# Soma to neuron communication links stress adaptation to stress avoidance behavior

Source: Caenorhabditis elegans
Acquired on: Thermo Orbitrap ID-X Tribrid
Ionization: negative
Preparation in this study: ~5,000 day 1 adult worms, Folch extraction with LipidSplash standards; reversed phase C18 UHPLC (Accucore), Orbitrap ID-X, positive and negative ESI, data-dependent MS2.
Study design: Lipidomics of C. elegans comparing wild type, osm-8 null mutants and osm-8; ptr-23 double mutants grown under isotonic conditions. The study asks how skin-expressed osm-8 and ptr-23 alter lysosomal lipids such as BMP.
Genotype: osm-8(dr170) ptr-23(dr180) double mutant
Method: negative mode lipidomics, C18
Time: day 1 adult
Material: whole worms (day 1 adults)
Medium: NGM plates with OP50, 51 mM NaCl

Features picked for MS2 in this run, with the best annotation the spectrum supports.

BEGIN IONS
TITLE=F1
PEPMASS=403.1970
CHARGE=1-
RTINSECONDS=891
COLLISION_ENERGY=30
57.0346 28 C3H5O-
59.0138 100 C2H3O2-
87.0087 21 C3H3O3-
97.0659 28 C6H9O-
126.8398 18
143.0721 16 C7H11O3-
151.1567 16
351.9499 17
403.1998 25 C19H31O9- precursor
END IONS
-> The ion is C19H31O9-.

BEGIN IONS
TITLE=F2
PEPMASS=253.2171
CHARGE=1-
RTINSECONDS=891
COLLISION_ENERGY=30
90.9027 11
129.9061 11
209.1544 77 C13H21O2- (C3H8 lost)
253.2167 100 C16H29O2- precursor
END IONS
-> The ion is C16H29O2-. Possibly formed in the source.

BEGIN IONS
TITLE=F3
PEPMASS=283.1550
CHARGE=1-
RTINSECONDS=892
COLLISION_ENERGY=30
57.0345 62 C3H5O-
59.0137 69 C2H3O2-
83.0502 97 C5H7O-
99.0449 100 C5H7O2-
239.2025 70
283.1570 80 C15H23O5- precursor
END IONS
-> The ion is C15H23O5-.

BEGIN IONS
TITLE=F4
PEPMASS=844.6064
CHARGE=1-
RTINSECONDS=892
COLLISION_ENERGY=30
253.1228 13 C17H17O2-
281.2482 100 C18H33O2-
295.2651 52 C19H35O2-
301.2179 66 C20H29O2-
370.1004 12
478.3236 26
762.5384 15
784.5864 29 C44H83NO8P- (C2H4O2 lost)
END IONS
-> Head-group and chain ions give phosphatidylcholine: PC 18:1_19:1, C45H86NO8P, [M+HCOO]-.

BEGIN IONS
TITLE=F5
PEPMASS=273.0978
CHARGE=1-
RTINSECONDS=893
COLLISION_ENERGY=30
57.0346 39 C3H5O-
59.0139 100 C2H3O2-
70.0766 17
87.0091 47 C3H3O3-
91.0671 18
93.8852 20
115.8960 19
169.0882 29
213.0771 78 C10H13O5- (C2H4O2 lost)
273.0978 57 C12H17O7- precursor
END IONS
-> The ion is C12H17O7-.

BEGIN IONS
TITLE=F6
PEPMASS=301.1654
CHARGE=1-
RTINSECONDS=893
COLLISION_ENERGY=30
57.0345 18 C3H5O-
59.0138 100 C2H3O2-
76.0996 15
87.0088 34 C3H3O3-
87.0445 18 C4H7O2-
121.0285 29 C7H5O2-
139.0748 19
301.1675 38 C15H25O6- precursor
END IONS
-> The ion is C15H25O6-.

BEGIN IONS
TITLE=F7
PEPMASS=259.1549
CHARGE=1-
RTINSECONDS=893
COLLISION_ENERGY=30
57.0346 19 C3H5O-
59.0139 59 C2H3O2-
73.0294 18 C3H5O2-
87.0085 100 C3H3O3-
99.0452 21 C5H7O2-
113.0610 13 C6H9O2-
143.0714 30 C7H11O3-
259.1558 40 C13H23O5- precursor
END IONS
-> The ion is C13H23O5-.

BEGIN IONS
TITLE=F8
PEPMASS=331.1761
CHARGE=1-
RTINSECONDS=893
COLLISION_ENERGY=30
59.0139 100 C2H3O2-
87.0090 19 C3H3O3-
183.1036 8 C10H15O3-
240.2142 9
271.1200 20
331.1770 18 C16H27O7- precursor
END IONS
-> The ion is C16H27O7-.

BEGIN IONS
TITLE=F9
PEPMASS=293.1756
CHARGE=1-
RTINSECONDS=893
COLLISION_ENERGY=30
83.9386 32
90.0676 31
137.0876 31
193.1602 100 C13H21O-
249.1856 59 C16H25O2- (CO2 lost)
262.9911 32
293.1761 55 C17H25O4- precursor
END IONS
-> The ion is C17H25O4-.

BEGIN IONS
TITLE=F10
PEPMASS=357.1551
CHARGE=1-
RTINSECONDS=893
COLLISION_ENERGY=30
59.0137 100 C2H3O2-
73.9743 27
87.0087 67 C3H3O3-
113.0605 40 C6H9O2-
159.1649 26
165.1735 21
END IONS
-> The ion is C17H25O8-.

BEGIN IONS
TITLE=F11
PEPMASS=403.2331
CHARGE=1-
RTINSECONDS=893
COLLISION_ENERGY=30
57.0344 20 C3H5O-
59.0137 100 C2H3O2-
87.0087 21 C3H3O3-
113.0614 18 C6H9O2-
END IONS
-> The ion is C20H35O8-.

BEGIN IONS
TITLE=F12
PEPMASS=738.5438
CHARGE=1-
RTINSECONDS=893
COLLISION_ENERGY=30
279.2331 100 C18H31O2-
280.2362 5
305.2496 7
458.3042 4 C24H45NO5P-
476.3156 7 C24H47NO6P-
738.5403 7 C42H77NO7P- precursor
END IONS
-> Best ion formula, uncertain: C42H77NO7P-.

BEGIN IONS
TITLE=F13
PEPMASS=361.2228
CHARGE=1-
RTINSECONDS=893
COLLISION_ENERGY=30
57.0344 18 C3H5O-
59.0138 100 C2H3O2-
62.9738 16
73.0298 20 C3H5O2-
87.0091 18 C3H3O3-
97.0667 20 C6H9O-
116.8921 16
268.8123 17
321.9889 19
END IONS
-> The ion is C18H33O7-.

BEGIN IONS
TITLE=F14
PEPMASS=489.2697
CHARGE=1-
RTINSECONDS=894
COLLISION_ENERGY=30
59.0138 100 C2H3O2-
87.0088 29 C3H3O3-
99.0446 33 C5H7O2-
143.0709 29 C7H11O3-
143.9204 22
185.0786 26
257.7456 31
489.2738 38 C24H41O10- precursor
END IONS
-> The ion is C24H41O10-.

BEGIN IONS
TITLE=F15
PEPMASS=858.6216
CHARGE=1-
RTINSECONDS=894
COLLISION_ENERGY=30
168.0430 3
281.2486 100 C18H33O2-
282.2520 6
295.2641 46 C19H35O2-
520.3406 4 C26H51NO7P-
784.5860 30 C44H83NO8P- (C3H6O2 lost)
785.5893 5
END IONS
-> Level 3: PC 18:1_19:1 | C45H86NO8P | [M+CH3COO]-.

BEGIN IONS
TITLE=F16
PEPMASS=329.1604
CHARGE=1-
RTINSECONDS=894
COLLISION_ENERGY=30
59.0139 100 C2H3O2-
87.0085 32 C3H3O3-
99.0455 22 C5H7O2-
121.9709 26
143.0716 30 C7H11O3-
329.1611 79 C16H25O7- precursor
END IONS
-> Best ion formula, uncertain: C16H25O7-.

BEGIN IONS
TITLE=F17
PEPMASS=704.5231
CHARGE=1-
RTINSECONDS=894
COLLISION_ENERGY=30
117.9000 3
140.0125 7 C2H7NO4P-
227.2018 6 C14H27O2-
241.2182 25 C15H29O2-
255.2328 100 C16H31O2-
256.2382 5
269.2484 72 C17H33O2-
283.2646 10 C18H35O2-
466.2925 7 C22H45NO7P-
704.5188 15 C38H75NO8P- precursor
END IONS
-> Head-group and chain ions give phosphatidylethanolamine: PE 16:0_17:0, C38H76NO8P, [M-H]-. The spectrum gives chain length, not branching or attachment site.

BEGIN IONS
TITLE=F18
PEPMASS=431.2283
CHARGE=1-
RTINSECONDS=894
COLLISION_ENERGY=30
59.0138 100 C2H3O2-
76.9623 19
87.0087 21 C3H3O3-
97.0658 25 C6H9O-
113.0611 25 C6H9O2-
143.0711 36 C7H11O3-
END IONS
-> Best ion formula, uncertain: C21H35O9-.

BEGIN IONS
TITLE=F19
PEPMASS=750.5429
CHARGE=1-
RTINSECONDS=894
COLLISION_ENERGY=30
89.9261 4
303.2328 100 C20H31O2-
304.2353 5
464.3164 9
750.5459 12 C43H77NO7P- precursor
END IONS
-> Likely formula C43H78NO7P ([M-H]-, ion C43H77NO7P-). Class: Glycerophospholipids.

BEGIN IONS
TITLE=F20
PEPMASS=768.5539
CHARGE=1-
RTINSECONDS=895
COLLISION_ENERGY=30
140.0112 9 C2H7NO4P-
196.0382 7 C5H11NO5P-
279.2328 51 C18H31O2-
283.2644 38 C18H35O2-
293.2500 25
295.2643 13 C19H35O2-
305.2486 100 C20H33O2-
306.2545 9
309.2807 16 C20H37O2-
768.5498 14 C43H79NO8P- precursor
END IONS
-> Level 3: PE 38:3 | C43H80NO8P | [M-H]-. Sum composition; the individual chains are not resolved.

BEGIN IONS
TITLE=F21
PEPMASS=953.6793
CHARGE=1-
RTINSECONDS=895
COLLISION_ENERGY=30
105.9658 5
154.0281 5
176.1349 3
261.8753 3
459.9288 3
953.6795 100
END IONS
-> No confident match or formula.

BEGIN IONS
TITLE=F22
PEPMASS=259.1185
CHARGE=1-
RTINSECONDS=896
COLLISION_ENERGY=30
57.0346 13 C3H5O-
59.0139 58 C2H3O2-
73.0292 18 C3H5O2-
87.0086 100 C3H3O3-
111.0816 17 C7H11O-
113.0615 15 C6H9O2-
259.1188 92 C12H19O6- precursor
END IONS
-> The ion is C12H19O6-.

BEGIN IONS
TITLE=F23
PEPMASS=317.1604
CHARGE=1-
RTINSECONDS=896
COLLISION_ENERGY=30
57.0346 40 C3H5O-
59.0138 100 C2H3O2-
87.0092 42 C3H3O3-
95.0498 17 C6H7O-
99.0452 76 C5H7O2-
105.0693 18
115.0808 14
124.0368 16
143.0711 29 C7H11O3-
283.0554 17
317.1602 35 C15H25O7- precursor
END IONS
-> The ion is C15H25O7-.

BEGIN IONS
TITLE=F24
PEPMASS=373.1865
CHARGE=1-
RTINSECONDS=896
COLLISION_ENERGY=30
53.0438 13
59.0138 100 C2H3O2-
87.0087 32 C3H3O3-
107.1292 14
107.1388 12
111.0459 13 C6H7O2-
113.0613 17 C6H9O2-
129.0551 13 C6H9O3-
217.2642 12
367.9673 14
END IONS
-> The ion is C18H29O8-.

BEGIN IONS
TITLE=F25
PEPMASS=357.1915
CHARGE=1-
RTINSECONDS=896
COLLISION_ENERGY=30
59.0140 100 C2H3O2-
87.0090 45 C3H3O3-
92.1152 22
143.0711 28 C7H11O3-
241.8719 25
357.1889 34 C18H29O7- precursor
END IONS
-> The ion is C18H29O7-.

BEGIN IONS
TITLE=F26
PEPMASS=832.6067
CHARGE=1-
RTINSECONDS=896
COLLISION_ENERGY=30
175.1782 13
267.2336 100 C17H31O2-
283.2635 99 C18H35O2-
303.2351 17
502.7799 14
684.1208 14
758.5720 56 C42H81NO8P- (C3H6O2 lost)
759.5883 15
END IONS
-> Fragments are those of a phosphatidylcholine. Mass fits PC 17:1_18:0, C43H84NO8P, as [M+CH3COO]-.

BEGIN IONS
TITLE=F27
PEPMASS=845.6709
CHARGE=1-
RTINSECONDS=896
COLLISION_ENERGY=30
101.0242 19 C4H5O3-
111.0456 16 C6H7O2-
113.0246 20 C5H5O3-
131.0351 30 C5H7O4-
147.0668 30 C6H11O4-
168.0428 34 C4H11NO4P-
269.2503 30
281.2491 11 C18H33O2-
286.1755 10
295.2644 70 C19H35O2-
301.2184 12
655.5873 100
772.5877 27 C43H83NO8P- (C4H11N lost)
785.6507 59
END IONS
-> Lipid: SM 41:1;O2 (C46H93N2O6P, [M+HCOO]-).

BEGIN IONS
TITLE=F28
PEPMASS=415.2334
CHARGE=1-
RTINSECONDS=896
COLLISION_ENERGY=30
56.8902 14
59.0138 100 C2H3O2-
70.8881 15
87.0086 25 C3H3O3-
116.0612 16
143.0710 26 C7H11O3-
END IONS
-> The ion is C21H35O8-.

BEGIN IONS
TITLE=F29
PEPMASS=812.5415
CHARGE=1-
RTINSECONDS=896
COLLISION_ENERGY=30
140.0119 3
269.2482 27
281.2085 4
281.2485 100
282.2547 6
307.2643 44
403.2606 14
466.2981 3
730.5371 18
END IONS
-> No confident match or formula.

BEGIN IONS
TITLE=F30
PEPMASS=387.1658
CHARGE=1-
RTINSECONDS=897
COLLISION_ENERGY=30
57.0346 27 C3H5O-
59.0138 100 C2H3O2-
87.0088 30 C3H3O3-
88.9879 24 C2HO4-
99.0456 27 C5H7O2-
113.0612 25 C6H9O2-
END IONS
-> The ion is C18H27O9-.

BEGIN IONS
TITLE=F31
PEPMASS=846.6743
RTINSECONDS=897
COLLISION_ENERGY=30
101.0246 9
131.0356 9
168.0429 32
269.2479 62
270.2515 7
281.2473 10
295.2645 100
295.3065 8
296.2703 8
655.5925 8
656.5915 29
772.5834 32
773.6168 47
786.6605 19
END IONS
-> Unassigned.

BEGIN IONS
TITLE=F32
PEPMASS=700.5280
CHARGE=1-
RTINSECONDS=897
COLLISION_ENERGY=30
241.2170 18 C15H29O2-
255.2336 5 C16H31O2-
267.2327 5 C17H31O2-
281.2486 100 C18H33O2-
282.2524 6
418.2710 4
436.2823 7 C21H43NO6P-
700.5267 12 C39H75NO7P- precursor
END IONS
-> Likely formula C39H76NO7P ([M-H]-, ion C39H75NO7P-). Class: Glycerophospholipids.

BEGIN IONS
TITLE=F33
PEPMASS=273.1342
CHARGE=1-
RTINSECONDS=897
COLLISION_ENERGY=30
57.0349 30 C3H5O-
59.0139 100 C2H3O2-
87.0089 64 C3H3O3-
113.0607 20 C6H9O2-
213.0765 98 C10H13O5- (C3H8O lost)
273.1352 93 C13H21O6- precursor
END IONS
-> The ion is C13H21O6-.
